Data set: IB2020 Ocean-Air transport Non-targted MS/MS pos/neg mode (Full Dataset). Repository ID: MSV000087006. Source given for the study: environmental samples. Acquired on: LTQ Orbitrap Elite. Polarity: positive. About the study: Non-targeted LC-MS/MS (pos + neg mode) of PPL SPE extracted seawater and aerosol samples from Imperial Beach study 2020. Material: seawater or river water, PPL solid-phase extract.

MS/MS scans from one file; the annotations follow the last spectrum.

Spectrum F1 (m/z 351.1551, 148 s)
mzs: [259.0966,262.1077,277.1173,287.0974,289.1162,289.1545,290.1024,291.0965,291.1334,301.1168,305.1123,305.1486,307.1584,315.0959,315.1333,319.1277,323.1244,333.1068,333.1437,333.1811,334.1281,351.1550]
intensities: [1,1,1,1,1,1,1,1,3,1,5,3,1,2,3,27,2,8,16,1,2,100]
ann: [null,null,null,null,"C15H17N2O4+ loss of C2H6O2",null,null,"C14H15N2O5+ loss of C3H8O","C15H19N2O4+ loss of C2H4O2","C16H17N2O4+ loss of CH6O2","C15H17N2O5+ loss of C2H6O","C16H21N2O4+ loss of CH2O2",null,null,"C17H19N2O4+ loss of 2 H2O","C16H19N2O5+ loss of CH4O",null,null,"C17H21N2O5+ loss of H2O",null,"C17H20NO6+ loss of NH3","C17H23N2O6+ precursor"]
Spectrum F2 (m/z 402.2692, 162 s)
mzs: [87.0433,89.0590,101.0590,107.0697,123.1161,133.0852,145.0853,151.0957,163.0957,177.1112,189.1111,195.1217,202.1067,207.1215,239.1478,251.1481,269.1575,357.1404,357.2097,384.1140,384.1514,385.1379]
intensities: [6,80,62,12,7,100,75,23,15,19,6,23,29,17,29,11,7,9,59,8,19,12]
ann: ["C4H7O2+","C4H9O2+","C5H9O2+","C4H11O3+","C9H15+","C6H13O3+","C7H13O3+","C6H15O4+","C7H15O4+","C8H17O4+","C9H17O4+","C8H19O5+","C9H16NO4+","C9H19O5+","C10H23O6+",null,"C11H25O7+",null,"C15H33O9+ loss of C2H7N",null,null,null]
Spectrum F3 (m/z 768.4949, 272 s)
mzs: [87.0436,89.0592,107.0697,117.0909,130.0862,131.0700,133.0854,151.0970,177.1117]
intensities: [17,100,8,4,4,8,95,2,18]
ann: ["C4H7O2+","C4H9O2+","C4H11O3+",null,null,"C6H11O3+","C6H13O3+",null,"C8H17O4+"]
Spectrum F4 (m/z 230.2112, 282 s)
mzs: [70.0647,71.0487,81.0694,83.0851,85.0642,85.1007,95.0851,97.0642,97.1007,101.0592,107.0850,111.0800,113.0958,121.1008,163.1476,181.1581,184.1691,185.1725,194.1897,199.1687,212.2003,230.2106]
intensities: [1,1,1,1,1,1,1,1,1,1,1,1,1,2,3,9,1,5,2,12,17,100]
ann: [null,"C4H7O+","C6H9+","C6H11+",null,"C6H13+","C7H11+",null,"C7H13+","C5H9O2+","C8H11+","C7H11O+","C7H13O+","C9H13+","C12H19+ loss of CH9NO2","C12H21O+ loss of CH7NO","C11H22NO+ loss of C2H6O",null,"C13H24N+ loss of 2 H2O","C12H23O2+ loss of CH5N","C13H26NO+ loss of H2O","C13H28NO2+ precursor"]
Spectrum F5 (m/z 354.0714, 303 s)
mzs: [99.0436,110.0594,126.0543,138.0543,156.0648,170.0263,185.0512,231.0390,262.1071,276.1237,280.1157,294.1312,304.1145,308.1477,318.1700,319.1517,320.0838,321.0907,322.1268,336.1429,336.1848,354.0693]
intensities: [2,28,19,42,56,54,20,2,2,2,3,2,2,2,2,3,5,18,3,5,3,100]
ann: [null,"C6H8NO+","C6H8NO2+","C7H8NO2+",null,"C7H8NO2S+","C8H7F2N2O+",null,null,null,null,null,null,null,null,null,"C15H12F2N3O3+ loss of H2S","C15H13F2N3O3+•",null,null,null,"C15H14F2N3O3S+ precursor"]
Spectrum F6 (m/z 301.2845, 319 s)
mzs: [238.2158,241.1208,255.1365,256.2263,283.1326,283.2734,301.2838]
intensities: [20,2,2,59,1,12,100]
ann: ["C15H28NO+ loss of C2H9NO",null,null,"C15H30NO2+ loss of C2H7N",null,"C17H35N2O+ loss of H2O","C17H37N2O2+ precursor"]
Spectrum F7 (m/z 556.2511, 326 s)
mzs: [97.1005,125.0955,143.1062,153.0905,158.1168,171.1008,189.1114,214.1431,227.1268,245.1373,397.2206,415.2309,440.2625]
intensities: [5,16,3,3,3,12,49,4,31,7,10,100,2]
ann: ["C7H13+","C8H13O+",null,null,null,"C9H15O3+","C9H17O4+",null,"C12H19O4+","C12H21O5+","C21H33O7+","C21H35O8+",null]
Spectrum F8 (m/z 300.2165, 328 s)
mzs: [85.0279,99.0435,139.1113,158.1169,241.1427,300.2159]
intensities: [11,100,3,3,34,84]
ann: ["C4H5O2+","C5H7O2+",null,null,"C13H21O4+ loss of C3H9N","C16H30NO4+ precursor"]

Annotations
F1 (351.1551): Ion formula probably C17H23N2O6+. Confidence 0.75.
F2 (402.2692): Composition C17H40NO9+; not identified further.
F3 (768.4949): C34H74NO17+; most likely C34H70O17 as [M+NH4]+. No structure assigned.
Possible structures for C34H70O17 [M+NH4]+ (probability): CCC(CO)(COCCOCCOCCOCCOCCOCCOCCO)COCCOCCOCCOCCOCCOCCOCCO (in silico), p=0.07; CCC(COCCOCCOCCOCCO)(COCCOCCOCCOCCOCCO)COCCOCCOCCOCCOCCO (in silico), p=0.04; something else, p=0.89
F4 (230.2112): C13H28NO2+; most likely C13H27NO2 as [M+H]+. No structure assigned.
F5 (354.0714): [M+H]+ of C15H13F2N3O3S: 4'-O-Demethyl pantoprazole sulfide, COc1c(CSc2nc3ccc(OC(F)F)cc3[nH]2)[nH]ccc1=O, or an isomer much like it.
Possible structures for C15H13F2N3O3S [M+H]+ (probability): 4'-O-Demethyl pantoprazole sulfide, COc1c(CSc2nc3ccc(OC(F)F)cc3[nH]2)[nH]ccc1=O, p=0.34; something else, p=0.66
F6 (301.2845): Ion formula probably C17H37N2O2+.
F7 (556.2511): Composition C23H43NO12P+; not identified further.
F8 (300.2165): Composition C16H30NO4+; not identified further. Class: Fatty Acyls. Confidence 1.00.
